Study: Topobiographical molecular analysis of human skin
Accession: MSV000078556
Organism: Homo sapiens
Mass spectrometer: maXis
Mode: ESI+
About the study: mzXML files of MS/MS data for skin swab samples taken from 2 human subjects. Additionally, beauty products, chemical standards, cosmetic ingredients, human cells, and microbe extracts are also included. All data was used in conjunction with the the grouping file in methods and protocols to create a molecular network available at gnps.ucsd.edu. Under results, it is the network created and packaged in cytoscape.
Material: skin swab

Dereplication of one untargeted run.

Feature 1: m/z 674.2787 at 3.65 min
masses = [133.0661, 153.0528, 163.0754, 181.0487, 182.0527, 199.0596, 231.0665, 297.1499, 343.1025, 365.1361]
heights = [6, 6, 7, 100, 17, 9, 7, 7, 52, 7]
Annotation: Ion C34H44NO13+, likely [M+NH4]+ of C34H40O13; structure open. Class: Tannins.
Possible structures for C34H40O13 [M+NH4]+ (probability): COc1cc(C(=O)OCC2OC(OC(CCc3ccc(O)cc3)CC(=O)CCc3ccc(O)cc3)C(O)C(O)C2O)cc(OC)c1O (in silico), p=0.22; not listed, p=0.78
Peaks: m/z 365.1361 C22H21O5+; m/z 343.1025 C15H19O9+; m/z 199.0596 C9H11O5+; m/z 181.0487 C9H9O4+; m/z 163.0754 C10H11O2+; m/z 153.0528 C8H9O3+

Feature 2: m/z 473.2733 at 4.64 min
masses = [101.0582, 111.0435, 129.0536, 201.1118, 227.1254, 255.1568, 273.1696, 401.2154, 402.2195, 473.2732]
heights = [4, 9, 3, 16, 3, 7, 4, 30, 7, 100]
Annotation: The ion is C24H41O9+. Another ion of the same compound would help confirm this.
Peaks: m/z 473.2732 C24H41O9+ (precursor); m/z 401.2154 C20H33O8+ (C4H8O lost); m/z 273.1696 C14H25O5+; m/z 255.1568 C14H23O4+; m/z 227.1254 C12H19O4+; m/z 201.1118 C10H17O4+; m/z 129.0536 C6H9O3+; m/z 111.0435 C6H7O2+; m/z 101.0582 C5H9O2+

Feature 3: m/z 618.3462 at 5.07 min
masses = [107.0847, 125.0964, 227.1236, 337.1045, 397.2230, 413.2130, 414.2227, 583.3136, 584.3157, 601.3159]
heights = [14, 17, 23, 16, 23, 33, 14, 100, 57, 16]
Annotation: The ion is C30H52NO12+. Another ion of the same compound would help confirm this.
Peaks: m/z 601.3159 C30H49O12+ (NH3 lost); m/z 583.3136 C30H47O11+ (H2O + NH3 lost); m/z 413.2130 C21H33O8+; m/z 397.2230 C21H33O7+; m/z 337.1045 C20H17O5+; m/z 125.0964 C8H13O+; m/z 107.0847 C8H11+

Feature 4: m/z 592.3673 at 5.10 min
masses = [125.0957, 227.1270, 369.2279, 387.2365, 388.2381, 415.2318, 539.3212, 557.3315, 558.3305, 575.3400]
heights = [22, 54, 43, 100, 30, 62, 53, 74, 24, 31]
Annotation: The ion is C29H54NO11+.
Peaks: m/z 575.3400 C29H51O11+ (NH3 lost); m/z 558.3305 C28H48NO10+ (CH6O lost); m/z 557.3315 C29H49O10+ (H2O + NH3 lost); m/z 539.3212 C29H47O9+ (2 H2O + NH3 lost); m/z 415.2318 C21H35O8+ (C8H19NO3 lost); m/z 387.2365 C20H35O7+; m/z 369.2279 C20H33O6+; m/z 227.1270 C12H19O4+; m/z 125.0957 C8H13O+

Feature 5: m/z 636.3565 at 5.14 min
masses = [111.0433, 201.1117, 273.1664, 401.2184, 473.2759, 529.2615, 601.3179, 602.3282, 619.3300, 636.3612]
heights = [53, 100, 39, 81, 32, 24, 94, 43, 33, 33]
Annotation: Ion C30H54NO13+, likely [M+NH4]+ of C30H50O13; structure open.
Possible structures for C30H50O13 [M+NH4]+ (probability): O=C(O)CCCCC(=O)OCCCCOC(=O)CCCCC(=O)OCCCCOC(=O)CCCCC(=O)OCCCCO (in silico), p=0.10; not listed, p=0.90
Peaks: m/z 636.3612 C30H54NO13+ (precursor); m/z 619.3300 C30H51O13+ (NH3 lost); m/z 601.3179 C30H49O12+ (H2O + NH3 lost); m/z 473.2759 C24H41O9+ (C6H13NO4 lost); m/z 401.2184 C20H33O8+; m/z 273.1664 C14H25O5+; m/z 201.1117 C10H17O4+; m/z 111.0433 C6H7O2+

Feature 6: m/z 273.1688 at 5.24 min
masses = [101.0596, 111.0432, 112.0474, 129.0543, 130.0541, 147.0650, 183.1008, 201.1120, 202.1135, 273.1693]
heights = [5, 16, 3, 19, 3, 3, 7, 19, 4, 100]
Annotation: The ion is C14H25O5+.
Peaks: m/z 273.1693 C14H25O5+ (precursor); m/z 201.1120 C10H17O4+ (C4H8O lost); m/z 183.1008 C10H15O3+ (C4H10O2 lost); m/z 147.0650 C6H11O4+ (C8H14O lost); m/z 129.0543 C6H9O3+ (C8H16O2 lost); m/z 111.0432 C6H7O2+ (C8H18O3 lost); m/z 101.0596 C5H9O2+ (C9H16O3 lost)

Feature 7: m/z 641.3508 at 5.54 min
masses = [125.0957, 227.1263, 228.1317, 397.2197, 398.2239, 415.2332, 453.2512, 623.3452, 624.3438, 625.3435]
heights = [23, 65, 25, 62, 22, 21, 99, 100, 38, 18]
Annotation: The ion is C33H53O12+. Another ion of the same compound would help confirm this.
Peaks: m/z 623.3452 C33H51O11+ (H2O lost); m/z 415.2332 C21H35O8+; m/z 397.2197 C21H33O7+; m/z 227.1263 C12H19O4+; m/z 125.0957 C8H13O+

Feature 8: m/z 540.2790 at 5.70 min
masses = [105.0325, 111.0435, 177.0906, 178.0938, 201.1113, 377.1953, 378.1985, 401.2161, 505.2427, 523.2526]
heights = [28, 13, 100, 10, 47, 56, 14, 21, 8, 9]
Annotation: Ion C27H42NO10+, likely [M+NH4]+ of C27H38O10; structure open.
Peaks: m/z 523.2526 C27H39O10+ (NH3 lost); m/z 505.2427 C27H37O9+ (H2O + NH3 lost); m/z 401.2161 C20H33O8+ (C7H9NO2 lost); m/z 377.1953 C21H29O6+ (C6H13NO4 lost); m/z 201.1113 C10H17O4+; m/z 177.0906 C11H13O2+; m/z 111.0435 C6H7O2+; m/z 105.0325 C7H5O+

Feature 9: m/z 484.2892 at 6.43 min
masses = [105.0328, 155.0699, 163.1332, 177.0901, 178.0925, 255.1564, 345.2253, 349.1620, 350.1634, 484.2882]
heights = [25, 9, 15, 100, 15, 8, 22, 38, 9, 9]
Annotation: Ion C25H42NO8+, likely [M+NH4]+ of C25H38O8; structure open. Class: Benzene and substituted derivatives.
Peaks: m/z 484.2882 C25H42NO8+ (precursor); m/z 345.2253 C18H33O6+ (C7H9NO2 lost); m/z 255.1564 C14H23O4+; m/z 177.0901 C11H13O2+; m/z 163.1332 C8H19O3+; m/z 155.0699 C8H11O3+; m/z 105.0328 C7H5O+

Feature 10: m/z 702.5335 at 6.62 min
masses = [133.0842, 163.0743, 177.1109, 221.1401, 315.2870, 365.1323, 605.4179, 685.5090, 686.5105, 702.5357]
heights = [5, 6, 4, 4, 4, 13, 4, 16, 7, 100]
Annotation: The ion is C35H76NO12+. Class: Organooxygen compounds.
Peaks: m/z 702.5357 C35H76NO12+ (precursor); m/z 685.5090 C35H73O12+ (NH3 lost); m/z 315.2870 C19H39O3+; m/z 177.1109 C8H17O4+; m/z 163.0743 C10H11O2+; m/z 133.0842 C6H13O3+

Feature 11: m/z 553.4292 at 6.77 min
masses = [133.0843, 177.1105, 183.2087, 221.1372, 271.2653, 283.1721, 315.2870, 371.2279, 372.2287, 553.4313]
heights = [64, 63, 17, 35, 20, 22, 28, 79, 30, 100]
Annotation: Ion C29H61O9+, likely [M+H]+ of C29H60O9; structure open. Class: Organooxygen compounds.
Possible structures for C29H60O9 [M+H]+ (probability): CCCCCCCCCCCCCOCCOCCOCCOCCOCCOCCOCCOCCO, p=0.36; CC(C)CCCCCCCCCCOCCOCCOCCOCCOCCOCCOCCOCCO, p=0.05; not listed, p=0.59
Peaks: m/z 553.4313 C29H61O9+ (precursor); m/z 371.2279 C16H35O9+ (C13H26 lost); m/z 315.2870 C19H39O3+; m/z 283.1721 C12H27O7+; m/z 221.1372 C10H21O5+; m/z 183.2087 C13H27+; m/z 177.1105 C8H17O4+; m/z 133.0843 C6H13O3+

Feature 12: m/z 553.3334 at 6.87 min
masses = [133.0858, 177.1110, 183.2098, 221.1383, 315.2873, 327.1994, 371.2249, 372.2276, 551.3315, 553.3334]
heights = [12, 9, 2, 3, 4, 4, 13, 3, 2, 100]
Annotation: Ion C28H50NaO9+, likely [M+Na]+ of C28H50O9; structure open. Class: Fatty Acyls. Another ion of the same compound would help confirm this.
Peaks: m/z 371.2249 C16H35O9+ (C12H15Na lost); m/z 327.1994 C14H31O8+; m/z 315.2873 C19H39O3+; m/z 221.1383 C10H21O5+; m/z 183.2098 C13H27+; m/z 177.1110 C8H17O4+; m/z 133.0858 C6H13O3+

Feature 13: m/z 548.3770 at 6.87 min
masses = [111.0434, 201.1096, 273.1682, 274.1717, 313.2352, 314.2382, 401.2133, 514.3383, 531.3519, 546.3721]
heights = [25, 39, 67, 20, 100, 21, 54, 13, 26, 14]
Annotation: Ion C28H54NO9+, likely [M+NH4]+ of C28H50O9; structure open. Class: Fatty Acyls.
Peaks: m/z 531.3519 C28H51O9+ (NH3 lost); m/z 514.3383 C27H48NO8+ (CH6O lost); m/z 313.2352 C18H33O4+; m/z 273.1682 C14H25O5+; m/z 201.1096 C10H17O4+; m/z 111.0434 C6H7O2+

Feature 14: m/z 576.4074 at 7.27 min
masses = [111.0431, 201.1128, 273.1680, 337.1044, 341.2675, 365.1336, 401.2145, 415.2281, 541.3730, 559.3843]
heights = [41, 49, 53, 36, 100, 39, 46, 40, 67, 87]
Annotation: Ion C30H58NO9+, likely [M+NH4]+ of C30H54O9; structure open.
Peaks: m/z 559.3843 C30H55O9+ (NH3 lost); m/z 541.3730 C30H53O8+ (H2O + NH3 lost); m/z 341.2675 C20H37O4+; m/z 273.1680 C14H25O5+; m/z 201.1128 C10H17O4+; m/z 111.0431 C6H7O2+

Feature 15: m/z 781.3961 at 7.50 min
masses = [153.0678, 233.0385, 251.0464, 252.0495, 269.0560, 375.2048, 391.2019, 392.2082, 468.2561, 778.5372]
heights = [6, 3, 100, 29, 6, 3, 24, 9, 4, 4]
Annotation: The ion is C44H63O8P2+. Class: Organic phosphoric acids and derivatives.
Possible structures for C22H31O4P [2M+H]+ (probability): Isodecyl diphenyl phosphate, CC(C)CCCCCCCOP(=O)(Oc1ccccc1)Oc1ccccc1, p=0.30; decyl diphenyl phosphate, CCCCCCCCCCOP(=O)(Oc1ccccc1)Oc1ccccc1, p=0.11; diphenyl 2-propylheptyl phosphate, CCCCCC(CCC)COP(=O)(Oc1ccccc1)Oc1ccccc1, p=0.03; 3,7-dimethyloctyl diphenyl phosphate, CC(C)CCCC(C)CCOP(=O)(Oc1ccccc1)Oc1ccccc1, p=0.03; not listed, p=0.53

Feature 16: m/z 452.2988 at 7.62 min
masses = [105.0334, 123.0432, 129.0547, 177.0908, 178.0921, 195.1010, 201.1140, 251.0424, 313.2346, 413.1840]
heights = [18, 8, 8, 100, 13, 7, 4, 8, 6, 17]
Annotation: Ion C25H42NO6+, likely [M+NH4]+ of C25H38O6; structure open. Class: Benzene and substituted derivatives.
Peaks: m/z 313.2346 C18H33O4+ (C7H9NO2 lost); m/z 195.1010 C11H15O3+; m/z 177.0908 C11H13O2+; m/z 129.0547 C6H9O3+; m/z 123.0432 C7H7O2+; m/z 105.0334 C7H5O+

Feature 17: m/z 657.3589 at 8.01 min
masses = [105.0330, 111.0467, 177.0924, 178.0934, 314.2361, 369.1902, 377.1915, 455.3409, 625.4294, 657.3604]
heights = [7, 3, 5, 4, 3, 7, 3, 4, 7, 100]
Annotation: Ion C35H54NaO10+, likely [M+Na]+ of C35H54O10; structure open. Class: Benzene and substituted derivatives. Another ion of the same compound would help confirm this.
Peaks: m/z 657.3604 C35H54NaO10+ (precursor); m/z 105.0330 C7H5O+

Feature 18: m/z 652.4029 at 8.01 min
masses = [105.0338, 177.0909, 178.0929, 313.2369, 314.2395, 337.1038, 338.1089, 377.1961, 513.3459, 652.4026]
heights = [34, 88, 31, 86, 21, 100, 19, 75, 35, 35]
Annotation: The ion is C35H58NO10+. Class: Benzene and substituted derivatives.
Peaks: m/z 652.4026 C35H58NO10+ (precursor); m/z 377.1961 C21H29O6+; m/z 337.1038 C20H17O5+; m/z 313.2369 C18H33O4+; m/z 177.0909 C11H13O2+; m/z 105.0338 C7H5O+

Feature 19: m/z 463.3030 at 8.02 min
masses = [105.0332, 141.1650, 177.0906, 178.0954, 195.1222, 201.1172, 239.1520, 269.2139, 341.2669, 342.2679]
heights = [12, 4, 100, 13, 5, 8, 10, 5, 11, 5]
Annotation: Ion C27H43O6+, likely [M+H]+ of C27H42O6; structure open.
Peaks: m/z 341.2669 C20H37O4+ (C7H6O2 lost); m/z 195.1222 C8H19O5+; m/z 177.0906 C11H13O2+; m/z 105.0332 C7H5O+

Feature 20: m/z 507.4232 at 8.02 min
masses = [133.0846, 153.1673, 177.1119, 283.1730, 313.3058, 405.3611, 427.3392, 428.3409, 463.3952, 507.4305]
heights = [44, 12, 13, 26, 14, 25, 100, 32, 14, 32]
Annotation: The ion is C28H59O7+. Another ion of the same compound would help confirm this.
Peaks: m/z 463.3952 C26H55O6+ (C2H4O lost); m/z 427.3392 C25H47O5+ (C3H12O2 lost); m/z 313.3058 C20H41O2+ (C8H18O5 lost); m/z 283.1730 C12H27O7+

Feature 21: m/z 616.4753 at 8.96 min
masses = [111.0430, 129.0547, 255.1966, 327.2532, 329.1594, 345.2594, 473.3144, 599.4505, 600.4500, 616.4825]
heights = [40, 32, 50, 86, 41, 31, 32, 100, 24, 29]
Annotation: The ion is C34H66NO8+. Class: Fatty Acyls.
Peaks: m/z 600.4500 C33H62NO8+ (CH4 lost); m/z 599.4505 C34H63O8+ (NH3 lost); m/z 345.2594 C19H37O5+; m/z 329.1594 C16H25O7+; m/z 327.2532 C19H35O4+; m/z 129.0547 C6H9O3+; m/z 111.0430 C6H7O2+
